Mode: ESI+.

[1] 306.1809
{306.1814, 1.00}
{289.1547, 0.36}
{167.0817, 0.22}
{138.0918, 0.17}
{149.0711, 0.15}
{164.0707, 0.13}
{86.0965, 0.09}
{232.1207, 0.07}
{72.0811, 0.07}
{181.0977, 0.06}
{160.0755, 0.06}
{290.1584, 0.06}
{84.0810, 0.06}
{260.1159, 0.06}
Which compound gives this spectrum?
Tentative composition C16H24N3O3+. Confidence 0.86. Retention time: 2.7 min.
Annotated peaks: 306.1814: C16H24N3O3+ (precursor); 289.1547: C16H21N2O3+ (NH3 lost); 260.1159: C14H16N2O3+•; 232.1207: C13H16N2O2+•; 181.0977: C9H13N2O2+; 167.0817: C8H11N2O2+; 164.0707: C9H10NO2+; 160.0755: C10H10NO+; 149.0711: C8H9N2O+; 138.0918: C8H12NO+; 86.0965: C5H12N+; 84.0810: C5H10N+; 72.0811: C4H10N+

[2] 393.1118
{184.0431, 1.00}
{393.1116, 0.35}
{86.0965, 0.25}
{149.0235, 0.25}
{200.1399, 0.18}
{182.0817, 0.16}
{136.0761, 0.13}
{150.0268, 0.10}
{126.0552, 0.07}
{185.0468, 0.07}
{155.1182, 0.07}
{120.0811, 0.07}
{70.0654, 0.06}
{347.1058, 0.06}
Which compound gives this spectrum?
Tentative composition C18H21N2O6S+. Confidence 0.68. Retention time: 2.7 min.
Annotated peaks: 393.1116: C18H21N2O6S+ (precursor); 347.1058: C17H19N2O4S+ (CH2O2 lost); 184.0431: C8H10NO2S+; 182.0817: C9H12NO3+; 155.1182: C8H15N2O+; 149.0235: C8H5O3+; 136.0761: C8H10NO+; 126.0552: C6H8NO2+; 120.0811: C8H10N+; 86.0965: C5H12N+; 70.0654: C4H8N+

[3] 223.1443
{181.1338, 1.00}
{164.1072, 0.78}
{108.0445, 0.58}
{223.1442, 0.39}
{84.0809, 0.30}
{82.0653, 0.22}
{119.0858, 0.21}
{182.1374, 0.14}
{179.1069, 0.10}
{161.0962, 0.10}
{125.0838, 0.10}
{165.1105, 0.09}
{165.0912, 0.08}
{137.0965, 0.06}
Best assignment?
Composition C12H19N2O2+; not identified further. Confidence 0.98. Retention time: 2.7 min.
Annotated peaks: 223.1442: C12H19N2O2+ (precursor); 181.1338: C10H17N2O+ (C2H2O lost); 179.1069: C11H15O2+ (CH4N2 lost); 165.0912: C10H13O2+ (C2H6N2 lost); 164.1072: C10H14NO+ (C2H5NO lost); 161.0962: C11H13O+ (CH6N2O lost); 137.0965: C9H13O+ (C3H6N2O lost); 119.0858: C9H11+; 108.0445: C6H6NO+; 84.0809: C5H10N+; 82.0653: C5H8N+

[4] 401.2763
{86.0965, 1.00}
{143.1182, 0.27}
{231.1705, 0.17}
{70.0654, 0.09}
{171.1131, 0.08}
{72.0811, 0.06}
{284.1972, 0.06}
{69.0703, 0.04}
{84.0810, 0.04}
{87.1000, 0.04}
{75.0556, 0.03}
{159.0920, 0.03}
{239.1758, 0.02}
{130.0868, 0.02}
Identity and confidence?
C19H37N4O5+; most likely C19H36N4O5 as [M+H]+. No structure assigned. Confidence 0.98. Retention time: 2.7 min.
Annotated peaks: 284.1972: C14H26N3O3+; 231.1705: C11H23N2O3+; 171.1131: C8H15N2O2+; 143.1182: C7H15N2O+; 86.0965: C5H12N+; 84.0810: C5H10N+; 72.0811: C4H10N+; 70.0654: C4H8N+; 69.0703: C5H9+

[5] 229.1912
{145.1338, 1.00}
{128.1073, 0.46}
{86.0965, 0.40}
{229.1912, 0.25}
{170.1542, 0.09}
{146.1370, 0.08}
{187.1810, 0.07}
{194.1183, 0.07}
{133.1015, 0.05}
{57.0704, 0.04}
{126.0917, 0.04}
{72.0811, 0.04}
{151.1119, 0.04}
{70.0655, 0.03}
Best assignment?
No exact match. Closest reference: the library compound, CCC(=O)NCCCCCNC(C)=O ([M+H]+ 201.1598), shifted by +28.0313 (+C2H4). Ion C12H25N2O2+, neutral C12H24N2O2. The formula is firmer than the structure. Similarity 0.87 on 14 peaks. Retention time: 2.7 min.
Annotated peaks: 229.1912: C12H25N2O2+ (precursor); 187.1810: C10H23N2O+ (C2H2O lost); 170.1542: C10H20NO+ (C2H5NO lost); 145.1338: C7H17N2O+ (C5H8O lost); 128.1073: C7H14NO+; 86.0965: C5H12N+; 72.0811: C4H10N+; 70.0655: C4H8N+

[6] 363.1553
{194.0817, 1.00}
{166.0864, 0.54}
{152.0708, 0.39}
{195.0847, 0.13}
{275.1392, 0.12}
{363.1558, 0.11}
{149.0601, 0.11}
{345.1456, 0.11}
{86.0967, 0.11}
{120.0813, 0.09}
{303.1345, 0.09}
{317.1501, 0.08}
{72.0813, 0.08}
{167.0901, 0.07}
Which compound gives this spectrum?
C18H23N2O6+; most likely C18H22N2O6 as [M+H]+. No structure assigned. Confidence 0.95. Retention time: 2.7 min.
Annotated peaks: 363.1558: C18H23N2O6+ (precursor); 345.1456: C18H21N2O5+ (H2O lost); 317.1501: C17H21N2O4+ (CH2O2 lost); 303.1345: C16H19N2O4+ (C2H4O2 lost); 275.1392: C15H19N2O3+ (C3H4O3 lost); 194.0817: C10H12NO3+; 166.0864: C9H12NO2+; 152.0708: C8H10NO2+; 149.0601: C9H9O2+; 120.0813: C8H10N+; 86.0967: C5H12N+; 72.0813: C4H10N+

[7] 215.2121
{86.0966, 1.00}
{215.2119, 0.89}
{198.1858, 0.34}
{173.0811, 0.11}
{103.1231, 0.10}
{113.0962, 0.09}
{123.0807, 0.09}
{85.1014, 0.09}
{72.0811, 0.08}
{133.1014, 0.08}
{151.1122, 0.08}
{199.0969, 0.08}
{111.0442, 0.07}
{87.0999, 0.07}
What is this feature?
C12H27N2O+; most likely C12H26N2O as [M+H]+. No structure assigned. Class: Carboximidic acids and derivatives. Confidence 0.90. Retention time: 2.8 min.
Annotated peaks: 215.2119: C12H27N2O+ (precursor); 198.1858: C12H24NO+ (NH3 lost); 113.0962: C7H13O+; 103.1231: C5H15N2+; 86.0966: C5H12N+; 85.1014: C6H13+; 72.0811: C4H10N+

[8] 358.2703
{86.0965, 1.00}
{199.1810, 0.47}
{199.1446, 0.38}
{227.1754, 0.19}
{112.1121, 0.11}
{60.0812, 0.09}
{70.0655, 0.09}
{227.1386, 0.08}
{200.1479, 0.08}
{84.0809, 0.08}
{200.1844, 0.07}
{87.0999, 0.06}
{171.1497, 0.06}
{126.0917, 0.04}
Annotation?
C18H36N3O4+; most likely C18H35N3O4 as [M+H]+. No structure assigned. Confidence 0.97. Retention time: 2.8 min.
Annotated peaks: 227.1754: C12H23N2O2+; 227.1386: C11H19N2O3+; 199.1810: C11H23N2O+; 199.1446: C10H19N2O2+; 171.1497: C9H19N2O+; 126.0917: C7H12NO+; 112.1121: C7H14N+; 86.0965: C5H12N+; 84.0809: C5H10N+; 70.0655: C4H8N+; 60.0812: C3H10N+
Structure candidates for C18H35N3O4 [M+H]+, most likely first: Leu-leu-leu, CC(C)CC(N)C(=O)NC(CC(C)C)C(=O)NC(CC(C)C)C(=O)O 13%; something else 87%

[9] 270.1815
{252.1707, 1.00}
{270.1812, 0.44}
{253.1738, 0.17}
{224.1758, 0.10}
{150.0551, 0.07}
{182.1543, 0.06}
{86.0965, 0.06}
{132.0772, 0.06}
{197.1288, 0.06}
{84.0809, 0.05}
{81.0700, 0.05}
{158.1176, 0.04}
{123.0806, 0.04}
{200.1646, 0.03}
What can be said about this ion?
C13H24N3O3+; most likely C13H23N3O3 as [M+H]+. No structure assigned. Confidence 0.82. Retention time: 2.8 min.
Annotated peaks: 270.1812: C13H24N3O3+ (precursor); 252.1707: C13H22N3O2+ (H2O lost); 224.1758: C12H22N3O+ (CH2O2 lost); 197.1288: C10H17N2O2+ (C3H7NO lost); 182.1543: C11H20NO+ (C2H4N2O2 lost); 132.0772: C4H10N3O2+; 86.0965: C5H12N+; 84.0809: C5H10N+; 81.0700: C6H9+

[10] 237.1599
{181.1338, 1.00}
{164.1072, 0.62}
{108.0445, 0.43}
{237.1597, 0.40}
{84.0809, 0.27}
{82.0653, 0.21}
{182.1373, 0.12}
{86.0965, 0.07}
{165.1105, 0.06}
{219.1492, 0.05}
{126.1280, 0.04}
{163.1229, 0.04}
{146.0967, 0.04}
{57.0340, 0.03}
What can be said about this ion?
C13H21N2O2+; most likely C13H20N2O2 as [M+H]+. No structure assigned. Confidence 0.95. Retention time: 2.9 min.
Annotated peaks: 237.1597: C13H21N2O2+ (precursor); 219.1492: C13H19N2O+ (H2O lost); 181.1338: C10H17N2O+ (C3H4O lost); 164.1072: C10H14NO+ (C3H7NO lost); 126.1280: C8H16N+; 108.0445: C6H6NO+; 86.0965: C5H12N+; 84.0809: C5H10N+; 82.0653: C5H8N+

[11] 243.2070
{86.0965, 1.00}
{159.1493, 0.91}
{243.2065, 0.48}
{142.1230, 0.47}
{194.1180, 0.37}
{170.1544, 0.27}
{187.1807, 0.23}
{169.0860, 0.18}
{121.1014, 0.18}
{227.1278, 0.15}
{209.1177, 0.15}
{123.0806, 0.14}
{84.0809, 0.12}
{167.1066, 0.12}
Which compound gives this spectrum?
C13H27N2O2+; most likely C13H26N2O2 as [M+H]+. No structure assigned. Confidence 0.94. Retention time: 3.0 min.
Annotated peaks: 243.2065: C13H27N2O2+ (precursor); 187.1807: C10H23N2O+ (C3H4O lost); 170.1544: C10H20NO+ (C3H7NO lost); 159.1493: C8H19N2O+ (C5H8O lost); 142.1230: C8H16NO+; 123.0806: C8H11O+; 121.1014: C9H13+; 86.0965: C5H12N+; 84.0809: C5H10N+

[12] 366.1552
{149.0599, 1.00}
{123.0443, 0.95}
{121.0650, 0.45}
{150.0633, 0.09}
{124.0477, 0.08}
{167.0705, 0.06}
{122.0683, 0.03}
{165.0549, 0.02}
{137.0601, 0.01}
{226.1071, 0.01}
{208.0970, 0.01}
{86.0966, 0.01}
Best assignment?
C18H24NO7+; most likely C18H20O7 as [M+NH4]+. No structure assigned. Confidence 0.93. Retention time: 3.0 min.
Annotated peaks: 167.0705: C9H11O3+; 149.0599: C9H9O2+; 123.0443: C7H7O2+; 121.0650: C8H9O+

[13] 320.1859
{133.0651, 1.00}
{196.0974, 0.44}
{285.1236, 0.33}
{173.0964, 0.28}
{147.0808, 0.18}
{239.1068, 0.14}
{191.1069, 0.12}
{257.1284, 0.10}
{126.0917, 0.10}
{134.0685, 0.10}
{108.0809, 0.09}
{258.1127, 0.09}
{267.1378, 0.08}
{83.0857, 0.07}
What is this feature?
Composition C18H26NO4+; not identified further. Confidence 1.00. Retention time: 3.0 min.
Annotated peaks: 267.1378: C18H19O2+ (2 H2O + NH3 lost); 258.1127: C15H16NO3+ (C3H10O lost); 239.1068: C16H15O2+ (C2H11NO2 lost); 196.0974: C10H14NO3+; 191.1069: C12H15O2+; 173.0964: C12H13O+; 147.0808: C10H11O+; 133.0651: C9H9O+; 83.0857: C6H11+

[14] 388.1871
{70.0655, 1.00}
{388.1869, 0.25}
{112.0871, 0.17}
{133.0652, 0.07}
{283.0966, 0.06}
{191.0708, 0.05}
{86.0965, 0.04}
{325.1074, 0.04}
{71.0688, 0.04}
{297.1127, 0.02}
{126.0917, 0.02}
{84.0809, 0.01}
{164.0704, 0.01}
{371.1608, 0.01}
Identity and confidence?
Ion C20H26N3O5+; neutral C20H25N3O5, RDBE 10; structure open. Retention time: 3.0 min.
Annotated peaks: 388.1869: C20H26N3O5+ (precursor); 283.0966: C17H15O4+; 191.0708: C11H11O3+; 133.0652: C9H9O+; 112.0871: C5H10N3+; 86.0965: C5H12N+; 70.0655: C4H8N+

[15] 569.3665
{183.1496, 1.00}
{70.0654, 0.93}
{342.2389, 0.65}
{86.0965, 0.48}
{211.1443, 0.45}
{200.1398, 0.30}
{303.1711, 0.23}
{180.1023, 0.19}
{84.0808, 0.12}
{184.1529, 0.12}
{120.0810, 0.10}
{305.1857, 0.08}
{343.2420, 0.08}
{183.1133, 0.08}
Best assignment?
C27H49N6O7+; most likely C27H48N6O7 as [M+H]+. No structure assigned. Class: Polypeptides. Confidence 0.99. Retention time: 3.1 min.
Annotated peaks: 342.2389: C17H32N3O4+; 305.1857: C17H25N2O3+; 303.1711: C17H23N2O3+; 211.1443: C11H19N2O2+; 200.1398: C9H18N3O2+; 183.1496: C10H19N2O+; 183.1133: C9H15N2O2+; 180.1023: C10H14NO2+; 120.0810: C8H10N+; 86.0965: C5H12N+; 84.0808: C5H10N+; 70.0654: C4H8N+

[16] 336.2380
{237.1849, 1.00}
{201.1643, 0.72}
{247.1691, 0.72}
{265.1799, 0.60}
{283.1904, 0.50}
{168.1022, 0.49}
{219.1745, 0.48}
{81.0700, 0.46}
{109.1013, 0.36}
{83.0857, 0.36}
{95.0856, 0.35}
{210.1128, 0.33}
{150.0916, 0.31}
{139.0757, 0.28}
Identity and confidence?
Composition C16H34NO6+; not identified further. Class: Fatty Acyls. Confidence 0.92. Retention time: 3.4 min.
Annotated peaks: 283.1904: C16H27O4+ (2 H2O + NH3 lost); 265.1799: C16H25O3+ (H9NO3 lost); 247.1691: C16H23O2+ (H11NO4 lost); 237.1849: C15H25O2+ (CH9NO4 lost); 219.1745: C15H23O+; 201.1643: C15H21+; 168.1022: C9H14NO2+; 150.0916: C9H12NO+; 139.0757: C8H11O2+; 109.1013: C8H13+; 95.0856: C7H11+; 83.0857: C6H11+; 81.0700: C6H9+

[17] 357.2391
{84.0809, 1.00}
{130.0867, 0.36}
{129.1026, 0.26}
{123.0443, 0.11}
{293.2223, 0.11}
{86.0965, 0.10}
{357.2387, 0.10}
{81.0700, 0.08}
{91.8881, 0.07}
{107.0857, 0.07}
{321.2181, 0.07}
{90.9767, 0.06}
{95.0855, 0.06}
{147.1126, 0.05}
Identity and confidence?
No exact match. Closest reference: FA 12:2 amide of lysine ([M+H]+ 325.2486), shifted by +31.9898 (+O2). Likely C18H32N2O5, observed as [M+H]+. The formula is firmer than the structure. Retention time: 3.5 min.
Annotated peaks: 357.2387: C18H33N2O5+ (precursor); 321.2181: C18H29N2O3+ (2 H2O lost); 147.1126: C6H15N2O2+; 130.0867: C6H12NO2+; 129.1026: C6H13N2O+; 123.0443: C7H7O2+; 107.0857: C8H11+; 95.0855: C7H11+; 86.0965: C5H12N+; 84.0809: C5H10N+; 81.0700: C6H9+

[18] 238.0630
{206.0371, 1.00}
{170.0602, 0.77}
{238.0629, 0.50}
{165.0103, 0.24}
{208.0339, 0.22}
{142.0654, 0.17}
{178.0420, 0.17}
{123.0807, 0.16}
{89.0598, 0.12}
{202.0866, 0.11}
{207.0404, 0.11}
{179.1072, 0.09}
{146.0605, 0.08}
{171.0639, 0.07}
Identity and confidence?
C12H13ClNO2+; most likely C12H12ClNO2 as [M+H]+. No structure assigned. Confidence 0.91. Retention time: 3.7 min.
Annotated peaks: 238.0629: C12H13ClNO2+ (precursor); 206.0371: C11H9ClNO+ (CH4O lost); 202.0866: C12H12NO2+ (HCl lost); 178.0420: C10H9ClN+ (C2H4O2 lost); 170.0602: C11H8NO+ (CH5ClO lost); 165.0103: C9H6ClO+ (C3H7NO lost); 146.0605: C9H8NO+ (C3H5ClO lost); 142.0654: C10H8N+ (C2H5ClO2 lost); 123.0807: C8H11O+

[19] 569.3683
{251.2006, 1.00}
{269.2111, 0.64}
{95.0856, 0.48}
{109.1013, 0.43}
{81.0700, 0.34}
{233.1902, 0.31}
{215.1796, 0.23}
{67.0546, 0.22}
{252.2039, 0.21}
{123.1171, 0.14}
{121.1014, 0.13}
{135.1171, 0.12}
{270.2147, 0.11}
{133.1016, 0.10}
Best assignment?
Composition C31H53O9+; not identified further. Confidence 0.92. Retention time: 3.8 min.
Annotated peaks: 269.2111: C16H29O3+; 251.2006: C16H27O2+; 233.1902: C16H25O+; 215.1796: C16H23+; 135.1171: C10H15+; 133.1016: C10H13+; 123.1171: C9H15+; 121.1014: C9H13+; 109.1013: C8H13+; 95.0856: C7H11+; 81.0700: C6H9+; 67.0546: C5H7+

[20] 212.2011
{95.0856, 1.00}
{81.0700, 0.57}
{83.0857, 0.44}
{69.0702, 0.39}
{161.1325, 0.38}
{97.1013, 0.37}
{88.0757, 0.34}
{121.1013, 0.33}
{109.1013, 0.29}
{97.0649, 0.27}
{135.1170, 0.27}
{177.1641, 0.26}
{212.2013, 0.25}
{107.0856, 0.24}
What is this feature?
Composition C13H26NO+; not identified further. Confidence 1.00. Retention time: 3.9 min.
Annotated peaks: 212.2013: C13H26NO+ (precursor); 177.1641: C13H21+ (H2O + NH3 lost); 135.1170: C10H15+ (C3H11NO lost); 109.1013: C8H13+; 107.0856: C8H11+; 97.1013: C7H13+; 97.0649: C6H9O+; 95.0856: C7H11+; 88.0757: C4H10NO+; 83.0857: C6H11+; 81.0700: C6H9+; 69.0702: C5H9+

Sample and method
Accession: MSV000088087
